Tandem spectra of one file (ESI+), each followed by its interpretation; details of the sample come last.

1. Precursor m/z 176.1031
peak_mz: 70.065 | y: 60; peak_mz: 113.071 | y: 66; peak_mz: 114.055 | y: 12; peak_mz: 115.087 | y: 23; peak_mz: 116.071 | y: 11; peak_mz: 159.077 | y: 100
Level 2: Citrulline | C6H13N3O3 | [M+H]+ | N=C(O)NCCCC(N)C(=O)O A positional isomer or stereoisomer could give the same spectrum. Retention time: 15 s.

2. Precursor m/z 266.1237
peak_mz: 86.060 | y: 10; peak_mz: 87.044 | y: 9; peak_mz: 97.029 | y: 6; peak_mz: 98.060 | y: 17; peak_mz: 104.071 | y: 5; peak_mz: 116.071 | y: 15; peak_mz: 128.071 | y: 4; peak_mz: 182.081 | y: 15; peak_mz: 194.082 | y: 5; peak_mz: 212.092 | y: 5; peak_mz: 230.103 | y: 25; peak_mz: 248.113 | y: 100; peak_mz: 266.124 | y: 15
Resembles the [M+H]+ spectrum of a known compound (O=CC(NCC(O)CO)C(O)C(O)C(O)CO, m/z 254.1234); the precursor differs by +C. That gives C10H19NO7 ([M+H]+). The formula is firmer than the structure. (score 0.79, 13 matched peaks). Retention time: 17 s.

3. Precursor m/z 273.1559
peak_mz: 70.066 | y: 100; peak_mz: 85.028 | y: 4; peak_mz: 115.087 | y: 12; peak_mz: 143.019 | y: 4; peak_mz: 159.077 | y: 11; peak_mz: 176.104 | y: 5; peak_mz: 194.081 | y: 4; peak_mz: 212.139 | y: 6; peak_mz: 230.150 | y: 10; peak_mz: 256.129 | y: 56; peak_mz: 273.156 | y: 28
Ion C11H21N4O4+, likely [M+H]+ of C11H20N4O4; structure open. Likely class: Carboxylic acids and derivatives. Confidence 1.00. Retention time: 19 s.
Candidates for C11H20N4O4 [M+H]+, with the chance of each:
  NC(=O)NCCCC(NC(=O)C1CCCN1)C(=O)O (in silico) 24%
  something else 76%

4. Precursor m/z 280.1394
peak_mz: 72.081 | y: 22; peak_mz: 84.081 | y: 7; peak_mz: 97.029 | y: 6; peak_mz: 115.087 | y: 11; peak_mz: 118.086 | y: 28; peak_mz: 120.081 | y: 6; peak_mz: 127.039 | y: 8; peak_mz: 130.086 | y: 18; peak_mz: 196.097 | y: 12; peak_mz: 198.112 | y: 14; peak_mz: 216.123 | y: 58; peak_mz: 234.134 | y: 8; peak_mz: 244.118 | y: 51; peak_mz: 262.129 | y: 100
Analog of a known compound (CC(C)(C)C(N)C(=O)OCC(=O)C(O)C(O)C(O)CO); mass difference -14.0157, -CH2. Ion C11H22NO7+, neutral C11H21NO7. Treat the relationship as a lead only. Retention time: 20 s.

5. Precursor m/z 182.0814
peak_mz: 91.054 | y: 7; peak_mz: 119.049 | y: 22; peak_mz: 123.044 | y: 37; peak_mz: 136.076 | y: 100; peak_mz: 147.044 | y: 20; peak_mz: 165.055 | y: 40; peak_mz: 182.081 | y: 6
[M+H]+, C9H11NO3, NC(Cc1ccc(O)cc1)C(=O)O, Tyrosine [level 2]. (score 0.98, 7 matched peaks). Retention time: 20 s.

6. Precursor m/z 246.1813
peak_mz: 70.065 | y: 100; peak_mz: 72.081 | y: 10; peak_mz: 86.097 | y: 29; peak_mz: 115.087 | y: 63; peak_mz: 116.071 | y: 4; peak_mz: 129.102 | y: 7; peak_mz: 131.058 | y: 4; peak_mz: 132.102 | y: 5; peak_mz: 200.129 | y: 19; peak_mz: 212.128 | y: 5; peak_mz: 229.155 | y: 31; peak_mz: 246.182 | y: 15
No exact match. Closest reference: H-Lys-Leu-OH, CC(C)CC(NC(=O)C(N)CCCCN)C(=O)O ([M+H]+ 260.1969), shifted by -14.0157 (-CH2). So [M+H]+ of C11H23N3O3. Suggests one CH2 fewer (demethylated form or lower homolog). Treat the relationship as a lead only. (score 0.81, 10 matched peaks). Retention time: 21 s.

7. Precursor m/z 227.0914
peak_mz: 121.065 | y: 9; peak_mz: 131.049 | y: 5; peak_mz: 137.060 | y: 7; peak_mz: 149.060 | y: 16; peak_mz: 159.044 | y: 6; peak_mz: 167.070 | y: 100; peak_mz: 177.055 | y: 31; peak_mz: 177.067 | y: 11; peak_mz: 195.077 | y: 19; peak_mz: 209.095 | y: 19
Ion C11H15O5+, likely [M+H]+ of C11H14O5; structure open. Confidence 0.94. Retention time: 22 s.

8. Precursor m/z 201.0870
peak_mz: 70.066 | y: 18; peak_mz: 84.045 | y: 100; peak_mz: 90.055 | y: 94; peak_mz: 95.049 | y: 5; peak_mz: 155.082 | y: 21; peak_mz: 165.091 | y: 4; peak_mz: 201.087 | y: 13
Ion formula C8H13N2O4+; adduct and structure open. Confidence 1.00. Retention time: 22 s.

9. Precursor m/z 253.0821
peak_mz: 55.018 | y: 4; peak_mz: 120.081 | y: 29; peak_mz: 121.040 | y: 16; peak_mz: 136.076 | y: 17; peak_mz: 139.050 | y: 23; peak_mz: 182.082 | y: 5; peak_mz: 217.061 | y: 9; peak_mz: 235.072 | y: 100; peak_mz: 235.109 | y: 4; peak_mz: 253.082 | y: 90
Ion C11H13N2O5+, likely [M+H]+ of C11H12N2O5; structure open. Likely class: Pyridines and derivatives. Confidence 0.96. Retention time: 23 s.
Candidates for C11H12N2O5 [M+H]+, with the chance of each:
  O=C(O)CCCC(=O)Nc1ncccc1C(=O)O (in silico) 15%
  something else 85%

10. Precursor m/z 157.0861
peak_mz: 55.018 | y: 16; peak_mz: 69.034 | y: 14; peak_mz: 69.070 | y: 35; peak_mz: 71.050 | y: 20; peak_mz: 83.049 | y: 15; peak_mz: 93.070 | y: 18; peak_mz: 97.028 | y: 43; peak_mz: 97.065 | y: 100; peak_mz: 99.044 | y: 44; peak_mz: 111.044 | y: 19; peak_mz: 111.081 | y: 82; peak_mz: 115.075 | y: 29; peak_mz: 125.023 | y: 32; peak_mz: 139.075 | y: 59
Ion formula C8H13O3+; adduct and structure open. Confidence 1.00. Retention time: 25 s.

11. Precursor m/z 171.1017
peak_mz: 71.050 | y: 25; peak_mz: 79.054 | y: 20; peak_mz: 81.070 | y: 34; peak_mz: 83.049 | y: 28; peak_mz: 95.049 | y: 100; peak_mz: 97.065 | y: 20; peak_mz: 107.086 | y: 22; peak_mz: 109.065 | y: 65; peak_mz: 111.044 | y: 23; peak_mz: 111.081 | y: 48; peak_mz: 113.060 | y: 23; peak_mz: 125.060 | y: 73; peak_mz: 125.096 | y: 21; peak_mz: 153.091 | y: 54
Ion C9H15O3+, likely [M+H]+ of C9H14O3; structure open. Confidence 0.85. Retention time: 25 s.

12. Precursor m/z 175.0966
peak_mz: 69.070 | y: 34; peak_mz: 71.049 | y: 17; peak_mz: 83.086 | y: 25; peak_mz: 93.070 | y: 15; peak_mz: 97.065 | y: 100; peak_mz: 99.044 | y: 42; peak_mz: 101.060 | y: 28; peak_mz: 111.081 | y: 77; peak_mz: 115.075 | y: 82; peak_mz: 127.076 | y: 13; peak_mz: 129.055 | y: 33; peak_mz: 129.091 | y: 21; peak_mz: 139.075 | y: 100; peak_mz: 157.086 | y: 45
Ion C8H15O4+, likely [M+H]+ of C8H14O4; structure open. Confidence 0.93. Retention time: 25 s.

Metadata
Source: Homo sapiens
Acquired on: Q Exactive
Sample metadata: material: skin swab
Dataset: Pharm vs Control Skin study
Keywords: Skin, Metabolomics, Drugs
Accession: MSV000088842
